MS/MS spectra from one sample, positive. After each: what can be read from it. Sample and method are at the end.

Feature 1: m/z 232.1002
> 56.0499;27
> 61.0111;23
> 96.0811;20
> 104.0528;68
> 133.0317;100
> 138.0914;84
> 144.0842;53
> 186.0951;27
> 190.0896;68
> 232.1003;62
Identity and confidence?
C10H18NO3S+; most likely C10H17NO3S as [M+H]+. No structure assigned. Likely class: Carboxylic acids and derivatives. tR 3.4 min.
Ranked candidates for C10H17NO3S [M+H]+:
CSCCC(NC(C)=CC(C)=O)C(=O)O (in silico), p=19%
none of these, p=81%
Peak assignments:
232.1003 precursor
190.0896 C8H16NO2S+ loss of C2H2O
186.0951 C9H16NOS+ loss of CH2O2
144.0842 C7H14NS+ loss of C3H4O3
138.0914 C8H12NO+ loss of C2H6O2S
133.0317 C5H9O2S+ loss of C5H9NO
104.0528 C4H10NS+ loss of C6H8O3
96.0811 C6H10N+ loss of C4H8O3S
61.0111 C2H5S+ loss of C8H13NO3
56.0499 C3H6N+ loss of C7H12O3S

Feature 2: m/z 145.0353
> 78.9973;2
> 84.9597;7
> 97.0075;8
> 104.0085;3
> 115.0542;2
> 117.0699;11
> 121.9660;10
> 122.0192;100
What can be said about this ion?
No annotation. tR 3.5 min.

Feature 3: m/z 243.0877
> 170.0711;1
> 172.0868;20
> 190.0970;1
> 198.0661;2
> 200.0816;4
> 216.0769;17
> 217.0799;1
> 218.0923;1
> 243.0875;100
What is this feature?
Putatively lumichrome (C12H10N4O2, [M+H]+): n1c2cc(C)c(C)cc2nc2c(=O)[nH]c(=O)[nH]c12. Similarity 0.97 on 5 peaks. tR 3.2 min.
Peak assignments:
243.0875 precursor
216.0769 C11H10N3O2+ loss of HCN
200.0816 C11H10N3O+ loss of HNCO
198.0661 C11H8N3O+ loss of CH3NO
172.0868 C10H10N3+ loss of C2HNO2

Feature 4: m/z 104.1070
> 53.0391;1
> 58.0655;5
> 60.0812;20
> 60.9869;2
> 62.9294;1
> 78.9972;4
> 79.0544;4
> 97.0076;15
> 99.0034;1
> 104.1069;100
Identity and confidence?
[M]+ of C5H14NO: Choline, C[N+](C)(C)CCO. tR 3.4 min.
Ranked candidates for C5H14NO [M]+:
Choline, C[N+](C)(C)CCO, p=94%
none of these, p=6%
Peak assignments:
104.1069 precursor
60.0812 C3H10N+ protonated trimethylamine
58.0655 C3H8N+ dimethyliminium
53.0391 C4H5+ loss of CH9NO

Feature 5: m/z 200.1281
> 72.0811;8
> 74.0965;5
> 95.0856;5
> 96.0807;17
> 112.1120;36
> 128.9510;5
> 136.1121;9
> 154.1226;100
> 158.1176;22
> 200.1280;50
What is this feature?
C10H18NO3+; most likely C10H17NO3 as [M+H]+. No structure assigned. Likely class: Carboxylic acids and derivatives. tR 3.3 min.
Ranked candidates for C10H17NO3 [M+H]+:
CC(=O)CC(C)=NC(C(=O)O)C(C)C (in silico), p=15%
none of these, p=85%
Peak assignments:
200.1280 precursor
158.1176 C8H16NO2+ loss of C2H2O
154.1226 C9H16NO+ loss of CH2O2
136.1121 C9H14N+ loss of CH2O2 + H2O
112.1120 C7H14N+ loss of C3H4O3
96.0807 C6H10N+ loss of C4H8O3
95.0856 C7H11+ loss of C3H7NO3
74.0965 C4H12N+ loss of C6H6O3
72.0811 C4H10N+ loss of C6H8O3

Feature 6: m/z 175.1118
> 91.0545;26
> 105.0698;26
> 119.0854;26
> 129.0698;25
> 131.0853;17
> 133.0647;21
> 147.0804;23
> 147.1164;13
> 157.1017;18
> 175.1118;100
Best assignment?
Composition C12H15O+; not identified further. tR 3.4 min.
Peak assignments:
175.1118 precursor
157.1017 C12H13+ loss of H2O
147.1164 C11H15+ loss of CO
147.0804 C10H11O+ loss of C2H4
133.0647 C9H9O+ loss of C3H6
131.0853 C10H11+ loss of C2H4O
129.0698 C10H9+ loss of C2H6O
119.0854 C9H11+ loss of C3H4O
105.0698 C8H9+ loss of C4H6O
91.0545 C7H7+ loss of C5H8O

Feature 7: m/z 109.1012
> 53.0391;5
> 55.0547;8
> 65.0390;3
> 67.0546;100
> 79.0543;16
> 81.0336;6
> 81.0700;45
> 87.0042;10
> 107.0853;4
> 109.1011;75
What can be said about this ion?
Composition C8H13+; not identified further. tR 3.3 min.
Peak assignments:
109.1011 precursor
81.0700 C6H9+ loss of C2H4
79.0543 C6H7+ loss of C2H6
67.0546 C5H7+ loss of C3H6
55.0547 C4H7+ loss of C4H6
53.0391 C4H5+ loss of C4H8

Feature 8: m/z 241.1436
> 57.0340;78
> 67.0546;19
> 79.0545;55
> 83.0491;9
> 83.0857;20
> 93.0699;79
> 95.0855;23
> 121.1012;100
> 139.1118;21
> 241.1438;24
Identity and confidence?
Composition C13H21O4+; not identified further. tR 3.4 min.
Peak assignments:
241.1438 precursor
139.1118 C9H15O+ loss of C4H6O3
121.1012 C9H13+ loss of C4H8O4
95.0855 C7H11+ loss of C6H10O4
93.0699 C7H9+ loss of C6H12O4
83.0857 C6H11+ loss of C7H10O4
83.0491 C5H7O+ loss of C8H14O3
79.0545 C6H7+ loss of C7H14O4
67.0546 C5H7+ loss of C8H14O4
57.0340 C3H5O+ loss of C10H16O3

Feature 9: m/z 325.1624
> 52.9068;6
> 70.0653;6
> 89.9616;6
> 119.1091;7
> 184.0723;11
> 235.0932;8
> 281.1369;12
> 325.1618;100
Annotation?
No confident match or formula. tR 3.2 min.

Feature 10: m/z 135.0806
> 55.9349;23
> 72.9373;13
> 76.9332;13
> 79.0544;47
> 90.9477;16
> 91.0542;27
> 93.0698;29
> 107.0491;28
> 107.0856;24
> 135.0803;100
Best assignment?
Composition C9H11O+; not identified further. tR 3.5 min.
Ranked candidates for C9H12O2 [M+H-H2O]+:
3a-hydroxy-5,6,7,7a-tetrahydro-4H-inden-1-one, O=C1C=CC2(O)CCCCC12, p=5%
7-hydroxy-3a,4,5,6,7,7a-hexahydroinden-1-one, O=C1C=CC2CCCC(O)C12, p=3%
3-(cyclohexen-1-yl)prop-2-enoic acid, O=C(O)C=CC1=CCCCC1, p=3%
none of these, p=89%
Peak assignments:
135.0803 precursor
107.0856 C8H11+ loss of CO
107.0491 C7H7O+ loss of C2H4
93.0698 C7H9+ loss of C2H2O
91.0542 C7H7+ loss of C2H4O
79.0544 C6H7+ loss of C3H4O

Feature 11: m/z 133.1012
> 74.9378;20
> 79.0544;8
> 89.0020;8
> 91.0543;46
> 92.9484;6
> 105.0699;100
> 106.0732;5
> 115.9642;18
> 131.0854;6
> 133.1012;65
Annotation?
Composition C10H13+; not identified further. Possibly formed in the source. tR 3.5 min.
Peak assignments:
133.1012 precursor
105.0699 C8H9+ loss of C2H4
91.0543 C7H7+ loss of C3H6
79.0544 C6H7+ loss of C4H6

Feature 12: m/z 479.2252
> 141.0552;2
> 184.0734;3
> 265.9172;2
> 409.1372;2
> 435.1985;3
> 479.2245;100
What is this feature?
Unknown. tR 3.1 min.

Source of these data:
Source: Mus musculus
Mass spectrometer: Q Exactive
Material: kidney
Extract: methanol-water (1:1)
Method: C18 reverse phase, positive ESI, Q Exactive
Sex: female
Study: ABX 3D Mouse Plates 17-21
Tags: Antibiotics, mouse models
